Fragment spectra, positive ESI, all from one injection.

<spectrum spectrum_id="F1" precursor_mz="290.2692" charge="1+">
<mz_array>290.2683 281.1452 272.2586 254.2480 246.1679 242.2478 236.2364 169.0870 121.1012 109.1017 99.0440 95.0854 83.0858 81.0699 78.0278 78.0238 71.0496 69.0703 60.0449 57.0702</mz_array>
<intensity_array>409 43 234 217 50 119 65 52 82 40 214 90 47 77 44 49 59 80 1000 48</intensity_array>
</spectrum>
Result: C16H36NO3+; most likely C16H35NO3 as [M+H]+. No structure assigned. It comes off at 4.3 min.
Peak formulas, by exact mass: 290.2683 = C16H36NO3+ precursor; 272.2586 = C16H34NO2+; 254.2480 = C16H32NO+; 242.2478 = C15H32NO+; 121.1012 = C9H13+; 109.1017 = C8H13+; 99.0440 = C5H7O2+; 95.0854 = C7H11+; 83.0858 = C6H11+; 81.0699 = C6H9+; 71.0496 = C4H7O+; 69.0703 = C5H9+; 60.0449 = C2H6NO+; 57.0702 = C4H9+

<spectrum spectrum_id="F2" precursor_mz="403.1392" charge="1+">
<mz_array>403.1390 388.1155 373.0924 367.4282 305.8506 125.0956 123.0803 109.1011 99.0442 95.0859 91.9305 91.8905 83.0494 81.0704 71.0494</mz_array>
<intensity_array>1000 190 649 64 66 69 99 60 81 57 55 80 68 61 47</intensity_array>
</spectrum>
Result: C21H23O8+; most likely C21H22O8 as [M+H]+. No structure assigned. Class: Flavonoids. It comes off at 4.4 min.
Peak formulas, by exact mass: 403.1390 = C21H23O8+ precursor; 388.1155 = C20H20O8+•; 373.0924 = C19H17O8+; 125.0956 = C8H13O+; 123.0803 = C8H11O+; 109.1011 = C8H13+; 99.0442 = C5H7O2+; 95.0859 = C7H11+; 83.0494 = C5H7O+; 81.0704 = C6H9+; 71.0494 = C4H7O+
Ranked candidates for C21H22O8 [M+H]+: Nobiletin, COc1ccc(-c2cc(=O)c3c(OC)c(OC)c(OC)c(OC)c3o2)cc1OC, p=0.36; Hexamethylquercetagetin, COc1ccc(-c2oc3cc(OC)c(OC)c(OC)c3c(=O)c2OC)cc1OC, p=0.10; COc1ccc(OC)c(-c2cc(=O)c3c(OC)c(OC)c(OC)c(OC)c3o2)c1, p=0.04; none of these, p=0.50

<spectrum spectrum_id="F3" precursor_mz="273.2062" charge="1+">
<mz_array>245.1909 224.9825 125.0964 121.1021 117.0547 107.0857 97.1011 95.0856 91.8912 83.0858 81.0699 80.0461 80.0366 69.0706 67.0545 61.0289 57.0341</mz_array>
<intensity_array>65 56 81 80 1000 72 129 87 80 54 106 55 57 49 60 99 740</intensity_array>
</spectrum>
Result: C15H29O4+; most likely C15H28O4 as [M+H]+. No structure assigned. It comes off at 4.4 min.
Peak formulas, by exact mass: 125.0964 = C8H13O+; 121.1021 = C9H13+; 117.0547 = C5H9O3+; 107.0857 = C8H11+; 97.1011 = C7H13+; 95.0856 = C7H11+; 83.0858 = C6H11+; 81.0699 = C6H9+; 69.0706 = C5H9+; 67.0545 = C5H7+; 61.0289 = C2H5O2+; 57.0341 = C3H5O+
Ranked candidates for C15H28O4 [M+H]+: (2-nonyl-1,3-dioxolan-4-yl)methyl acetate, CCCCCCCCCC1OCC(COC(C)=O)O1, p=0.43; none of these, p=0.57

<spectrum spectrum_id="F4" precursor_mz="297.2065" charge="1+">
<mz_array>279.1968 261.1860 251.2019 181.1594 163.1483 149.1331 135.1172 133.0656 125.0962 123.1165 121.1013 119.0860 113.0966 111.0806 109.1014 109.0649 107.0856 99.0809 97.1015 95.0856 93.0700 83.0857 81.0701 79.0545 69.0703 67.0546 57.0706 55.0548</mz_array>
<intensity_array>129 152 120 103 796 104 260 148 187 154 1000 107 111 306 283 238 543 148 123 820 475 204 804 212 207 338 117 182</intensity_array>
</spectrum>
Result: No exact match. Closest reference: FA 13:1;O2 ([M+H-H2O]+ 227.1642), shifted by +70.0419 (+C4H6O). Ion formula C17H29O4+. The scaffold is a hypothesis. It comes off at 4.5 min.
Peak formulas, by exact mass: 181.1594 = C12H21O+; 163.1483 = C12H19+; 135.1172 = C10H15+; 125.0962 = C8H13O+; 123.1165 = C9H15+; 121.1013 = C9H13+; 111.0806 = C7H11O+; 109.1014 = C8H13+; 107.0856 = C8H11+; 99.0809 = C6H11O+; 97.1015 = C7H13+; 95.0856 = C7H11+; 93.0700 = C7H9+; 83.0857 = C6H11+; 81.0701 = C6H9+; 79.0545 = C6H7+; 69.0703 = C5H9+; 67.0546 = C5H7+; 57.0706 = C4H9+; 55.0548 = C4H7+

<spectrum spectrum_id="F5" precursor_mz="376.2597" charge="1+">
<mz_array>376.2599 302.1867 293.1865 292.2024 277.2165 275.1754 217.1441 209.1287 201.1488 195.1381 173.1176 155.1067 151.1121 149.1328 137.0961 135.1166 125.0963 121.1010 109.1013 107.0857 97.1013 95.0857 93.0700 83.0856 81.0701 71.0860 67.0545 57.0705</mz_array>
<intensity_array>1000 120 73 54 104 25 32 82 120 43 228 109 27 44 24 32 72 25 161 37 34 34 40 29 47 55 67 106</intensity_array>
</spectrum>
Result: C21H34N3O3+; most likely C21H33N3O3 as [M+H]+. No structure assigned. It comes off at 4.6 min.
Peak formulas, by exact mass: 376.2599 = C21H34N3O3+ precursor; 302.1867 = C17H24N3O2+; 293.1865 = C16H25N2O3+; 292.2024 = C16H26N3O2+; 277.2165 = C18H29O2+; 275.1754 = C16H23N2O2+; 209.1287 = C11H17N2O2+; 201.1488 = C11H21O3+; 195.1381 = C12H19O2+; 173.1176 = C9H17O3+; 155.1067 = C9H15O2+; 151.1121 = C10H15O+; 149.1328 = C11H17+; 137.0961 = C9H13O+; 135.1166 = C10H15+; 125.0963 = C8H13O+; 121.1010 = C9H13+; 109.1013 = C8H13+; 107.0857 = C8H11+; 97.1013 = C7H13+; 95.0857 = C7H11+; 93.0700 = C7H9+; 83.0856 = C6H11+; 81.0701 = C6H9+; 71.0860 = C5H11+; 67.0545 = C5H7+; 57.0705 = C4H9+
Ranked candidates for C21H33N3O3 [M+H]+: CC(C)(C)C(=O)Nc1cc(NC(=O)C(C)(C)C)cc(NC(=O)C(C)(C)C)c1, p=0.43; CC(C)(C)C(=O)Nc1ccc(NC(=O)C(C)(C)C)c(NC(=O)C(C)(C)C)c1, p=0.03; N-[3,5-bis(2-methylbutanoylamino)phenyl]-2-methylbutanamide, CCC(C)C(=O)Nc1cc(NC(=O)C(C)CC)cc(NC(=O)C(C)CC)c1, p=0.03; none of these, p=0.51

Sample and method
Species: Homo sapiens
Mass spectrometer: Q Exactive
Material: skin swab
Title: Pharm vs Control Skin study
Accession: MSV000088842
